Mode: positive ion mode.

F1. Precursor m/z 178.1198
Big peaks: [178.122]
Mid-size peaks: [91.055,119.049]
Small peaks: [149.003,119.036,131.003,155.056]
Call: The ion is C11H16NO+. RT = 1.9 min.
Assigned peaks: 178.122 = C11H16NO+ precursor; 119.049 = C8H7O+; 91.055 = C7H7+

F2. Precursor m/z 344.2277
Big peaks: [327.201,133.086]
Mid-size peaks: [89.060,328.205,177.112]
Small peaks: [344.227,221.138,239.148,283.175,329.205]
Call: [M+NH4]+ of C14H30O8: heptaethylene glycol, OCCOCCOCCOCCOCCOCCOCCO. Class: Organooxygen compounds. RT = 2.3 min.
Possible structures for C14H30O8 [M+NH4]+ (probability): heptaethylene glycol, OCCOCCOCCOCCOCCOCCOCCO (97%); none of these (3%)
Assigned peaks: 344.227 = C14H34NO8+ precursor; 327.201 = C14H31O8+; 177.112 = C8H17O4+ (*CCOCCOCCOCCO); 133.086 = C6H13O3+ (*CCOCCOCCO); 89.060 = C4H9O2+ (*CCOCCO)

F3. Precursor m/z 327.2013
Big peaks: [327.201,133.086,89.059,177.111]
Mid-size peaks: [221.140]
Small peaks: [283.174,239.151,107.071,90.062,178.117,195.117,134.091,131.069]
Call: [M+H]+ of C14H30O8: heptaethylene glycol, OCCOCCOCCOCCOCCOCCOCCO. Class: Organooxygen compounds. RT = 2.4 min.
Possible structures for C14H30O8 [M+H]+ (probability): heptaethylene glycol, OCCOCCOCCOCCOCCOCCOCCO (96%); none of these (4%)
Assigned peaks: 327.201 = C14H31O8+ precursor; 283.174 = C12H27O7+; 177.111 = C8H17O4+ (*CCOCCOCCOCCO); 133.086 = C6H13O3+ (*CCOCCOCCO); 107.071 = C4H11O3+ (*OCCOCCO); 89.059 = C4H9O2+ (*CCOCCO)

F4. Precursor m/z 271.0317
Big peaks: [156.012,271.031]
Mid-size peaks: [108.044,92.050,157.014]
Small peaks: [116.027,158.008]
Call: [M+H]+ of sulfamethizole (C9H10N4O2S2); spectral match. Cc1nnc(NS(=O)(=O)c2ccc(N)cc2)s1. Belongs to Benzenoids / Benzene and substituted derivatives. RT = 2.5 min.
Assigned peaks: 271.031 = C9H11N4O2S2+ precursor; 156.012 = C6H6NO2S+ (*S(=O)(=O)c1ccc(N)cc1); 116.027 = C3H6N3S+; 108.044 = C6H6NO+; 92.050 = C6H6N+ (*c1ccc(N)cc1)

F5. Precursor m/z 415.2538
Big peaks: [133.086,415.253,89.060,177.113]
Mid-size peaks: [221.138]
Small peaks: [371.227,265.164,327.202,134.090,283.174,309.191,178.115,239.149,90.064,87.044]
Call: [M+H]+ of Nonaethylene glycol (C18H38O10); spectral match. OCCOCCOCCOCCOCCOCCOCCOCCOCCO. Class: Organic oxygen compounds > Organooxygen compounds. RT = 2.6 min.
Assigned peaks: 415.253 = C18H39O10+ precursor; 371.227 = C16H35O9+; 327.202 = C14H31O8+ (*OCCOCCOCCOCCOCCOCCOCCO); 309.191 = C14H29O7+ (*CCOCCOCCOCCOCCOCCOCCO); 283.174 = C12H27O7+ (*OCCOCCOCCOCCOCCOCCO); 265.164 = C12H25O6+ (*CCOCCOCCOCCOCCOCCO); 239.149 = C10H23O6+ (*OCCOCCOCCOCCOCCO); 221.138 = C10H21O5+ (*CCOCCOCCOCCOCCO); 177.113 = C8H17O4+ (*CCOCCOCCOCCO); 133.086 = C6H13O3+ (*CCOCCOCCO); 89.060 = C4H9O2+ (*CCOCCO); 87.044 = C4H7O2+

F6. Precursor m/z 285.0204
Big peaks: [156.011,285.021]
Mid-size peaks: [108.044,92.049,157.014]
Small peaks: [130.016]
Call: Sulfachloropyridazine, C10H9ClN4O2S, [M+H]+, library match (level 2). SMILES Nc1ccc(S(=O)(=O)Nc2ccc(Cl)nn2)cc1 Could also be Sulfaclozine (Nc1ccc(S(=O)(=O)Nc2cncc(Cl)n2)cc1). Belongs to Benzene and substituted derivatives. RT = 2.8 min.
Assigned peaks: 285.021 = C10H10ClN4O2S+ precursor; 156.011 = C6H6NO2S+; 130.016 = C4H5ClN3+; 108.044 = C6H6NO+; 92.049 = C6H6N+

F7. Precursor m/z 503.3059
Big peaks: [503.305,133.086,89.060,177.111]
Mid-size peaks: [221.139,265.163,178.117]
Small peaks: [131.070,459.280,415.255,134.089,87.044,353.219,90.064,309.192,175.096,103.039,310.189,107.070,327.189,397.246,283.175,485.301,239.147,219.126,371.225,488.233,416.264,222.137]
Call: Neutral formula C22H46O12 ([M+H]+); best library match undecaethylene glycol, SMILES OCCOCCOCCOCCOCCOCCOCCOCCOCCOCCOCCO. (Organic oxygen compounds > Organooxygen compounds). RT = 2.8 min.
Assigned peaks: 503.305 = C22H47O12+ precursor; 459.280 = C20H43O11+; 283.175 = C12H27O7+ (*OCCOCCOCCOCCOCCOCCO); 265.163 = C12H25O6+ (*CCOCCOCCOCCOCCOCCO); 221.139 = C10H21O5+ (*CCOCCOCCOCCOCCO); 175.096 = C8H15O4+; 133.086 = C6H13O3+ (*CCOCCOCCO); 131.070 = C6H11O3+; 107.070 = C4H11O3+ (*OCCOCCO); 89.060 = C4H9O2+ (*CCOCCO); 87.044 = C4H7O2+

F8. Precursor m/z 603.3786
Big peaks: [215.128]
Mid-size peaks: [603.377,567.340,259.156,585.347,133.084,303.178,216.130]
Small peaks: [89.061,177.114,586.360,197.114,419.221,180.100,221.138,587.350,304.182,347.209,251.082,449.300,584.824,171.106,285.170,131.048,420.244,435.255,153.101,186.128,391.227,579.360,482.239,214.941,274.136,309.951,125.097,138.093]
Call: No confident match or formula. RT = 3.9 min

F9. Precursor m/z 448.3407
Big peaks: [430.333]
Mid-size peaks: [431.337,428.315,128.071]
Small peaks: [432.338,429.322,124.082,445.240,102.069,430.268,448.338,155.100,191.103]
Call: The ion is C27H46NO4+. Class: Steroids and steroid derivatives. RT = 3.9 min.
Assigned peaks: 448.338 = C27H46NO4+ precursor; 430.333 = C27H44NO3+; 128.071 = C6H10NO2+

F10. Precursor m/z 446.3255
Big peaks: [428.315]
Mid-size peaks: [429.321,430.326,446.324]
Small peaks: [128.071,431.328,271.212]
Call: The ion is C27H44NO4+. Class: Steroids and steroid derivatives. RT = 4.1 min.
Assigned peaks: 446.324 = C27H44NO4+ precursor; 428.315 = C27H42NO3+; 128.071 = C6H10NO2+

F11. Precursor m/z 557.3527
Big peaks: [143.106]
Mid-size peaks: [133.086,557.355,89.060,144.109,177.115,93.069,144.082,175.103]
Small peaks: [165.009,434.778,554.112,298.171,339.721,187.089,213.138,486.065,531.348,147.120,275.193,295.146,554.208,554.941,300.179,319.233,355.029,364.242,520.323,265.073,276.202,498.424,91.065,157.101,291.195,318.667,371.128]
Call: The ion is C26H53O12+. RT = 4.3 min.
Assigned peaks: 557.355 = C26H53O12+ precursor; 143.106 = C8H15O2+; 133.086 = C6H13O3+; 89.060 = C4H9O2+

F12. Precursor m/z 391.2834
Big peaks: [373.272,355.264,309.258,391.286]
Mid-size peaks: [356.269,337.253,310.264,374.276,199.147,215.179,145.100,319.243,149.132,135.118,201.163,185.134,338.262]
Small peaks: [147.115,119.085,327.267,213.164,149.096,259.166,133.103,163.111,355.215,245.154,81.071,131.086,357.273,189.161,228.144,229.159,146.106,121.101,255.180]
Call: [M+H]+ of C24H38O4. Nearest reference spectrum 12-Ketolithocholic acid, CC(CCC(=O)O)C1CCC2C3CCC4CC(O)CCC4(C)C3CC(=O)C12C; the fit is partial, so an isomer is as likely. Compound class: Lipids and lipid-like molecules / Steroids and steroid derivatives. RT = 5.1 min.
Assigned peaks: 391.286 = C24H39O4+ precursor; 373.272 = C24H37O3+; 355.264 = C24H35O2+; 337.253 = C24H33O+; 327.267 = C23H35O+; 310.264 = C23H34+•; 309.258 = C23H33+; 229.159 = C16H21O+; 215.179 = C16H23+; 213.164 = C16H21+; 201.163 = C15H21+; 199.147 = C15H19+; 149.132 = C11H17+; 145.100 = C11H13+

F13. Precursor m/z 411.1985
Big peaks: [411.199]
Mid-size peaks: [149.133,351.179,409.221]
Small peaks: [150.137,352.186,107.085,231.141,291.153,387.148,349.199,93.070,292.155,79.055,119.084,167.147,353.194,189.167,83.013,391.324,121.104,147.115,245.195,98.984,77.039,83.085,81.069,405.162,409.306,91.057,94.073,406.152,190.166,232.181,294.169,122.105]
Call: C19H32NaO8+; most likely C19H32O8 as [M+Na]+. No structure assigned. Class: Carboxylic acids and derivatives. RT = 5.2 min.
Assigned peaks: 411.199 = C19H32NaO8+ precursor; 349.199 = C18H30NaO5+; 149.133 = C11H17+; 107.085 = C8H11+; 93.070 = C7H9+; 83.085 = C6H11+; 83.013 = C4H3O2+; 81.069 = C6H9+; 79.055 = C6H7+; 77.039 = C6H5+

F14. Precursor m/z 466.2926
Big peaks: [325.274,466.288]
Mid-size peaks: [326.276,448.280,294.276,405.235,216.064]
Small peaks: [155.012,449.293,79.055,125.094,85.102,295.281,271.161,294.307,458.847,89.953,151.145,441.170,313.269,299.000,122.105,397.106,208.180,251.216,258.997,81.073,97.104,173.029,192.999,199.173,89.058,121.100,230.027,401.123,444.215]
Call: lysophosphatidylethanolamine; LPE 17:1; C22H44NO7P; [M+H]+. RT = 5.7 min.
Assigned peaks: 466.288 = C22H45NO7P+ precursor; 448.280 = C22H43NO6P+; 325.274 = C20H37O3+; 79.055 = C6H7+

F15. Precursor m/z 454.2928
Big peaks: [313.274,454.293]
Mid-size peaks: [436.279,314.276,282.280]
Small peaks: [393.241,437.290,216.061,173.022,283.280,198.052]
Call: lysophosphatidylethanolamine; LPE 16:0; C21H44NO7P; [M+H]+. RT = 5.8 min.
Assigned peaks: 454.293 = C21H45NO7P+ precursor; 313.274 = C19H37O3+; 282.280 = C18H36NO+

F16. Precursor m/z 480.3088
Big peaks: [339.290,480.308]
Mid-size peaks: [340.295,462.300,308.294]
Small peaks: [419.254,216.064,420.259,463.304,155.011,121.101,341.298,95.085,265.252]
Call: Fragments are those of a lysophosphatidylethanolamine. Mass fits LPE 18:1, C23H46NO7P, as [M+H]+. The chain is known only by its carbons and double bonds. RT = 5.9 min.
Assigned peaks: 480.308 = C23H47NO7P+ precursor; 419.254 = C21H40O6P+; 339.290 = C21H39O3+; 308.294 = C20H38NO+; 216.064 = C5H15NO6P+

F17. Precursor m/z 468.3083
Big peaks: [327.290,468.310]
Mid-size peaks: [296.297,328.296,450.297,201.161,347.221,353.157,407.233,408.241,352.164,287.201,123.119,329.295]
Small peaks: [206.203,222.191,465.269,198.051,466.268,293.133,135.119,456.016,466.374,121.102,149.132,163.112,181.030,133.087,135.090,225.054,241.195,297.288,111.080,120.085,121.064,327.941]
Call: lysophosphatidylethanolamine; LPE 17:0; C22H46NO7P; [M+H]+. RT = 6.1 min.
Assigned peaks: 468.310 = C22H47NO7P+ precursor; 450.297 = C22H45NO6P+; 327.290 = C20H39O3+; 287.201 = C19H27O2+; 241.195 = C18H25+; 163.112 = C11H15O+; 149.132 = C11H17+; 133.087 = C6H13O3+; 121.064 = C8H9O+; 111.080 = C7H11O+

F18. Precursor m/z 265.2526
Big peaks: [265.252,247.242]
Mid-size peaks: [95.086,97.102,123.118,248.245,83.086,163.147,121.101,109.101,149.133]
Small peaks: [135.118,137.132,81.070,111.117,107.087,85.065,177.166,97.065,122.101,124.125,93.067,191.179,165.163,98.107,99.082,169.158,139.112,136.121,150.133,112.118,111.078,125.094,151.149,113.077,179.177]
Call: The ion is C18H33O+. Class: Fatty Acyls. RT = 6.4 min.
Assigned peaks: 265.252 = C18H33O+ precursor; 247.242 = C18H31+; 191.179 = C14H23+; 169.158 = C11H21O+; 165.163 = C12H21+; 151.149 = C11H19+; 149.133 = C11H17+; 139.112 = C9H15O+; 137.132 = C10H17+; 121.101 = C9H13+; 111.117 = C8H15+; 109.101 = C8H13+; 97.102 = C7H13+; 97.065 = C6H9O+; 95.086 = C7H11+; 85.065 = C5H9O+; 83.086 = C6H11+; 81.070 = C6H9+

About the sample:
Source: Homo sapiens
Mass spectrometer: maXis
Study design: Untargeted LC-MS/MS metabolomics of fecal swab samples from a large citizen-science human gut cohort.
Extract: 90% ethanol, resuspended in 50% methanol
Clinical group: unhealthy (not otherwise specified)
Material: feces
Study: AmericanGut3K dataset
Accession: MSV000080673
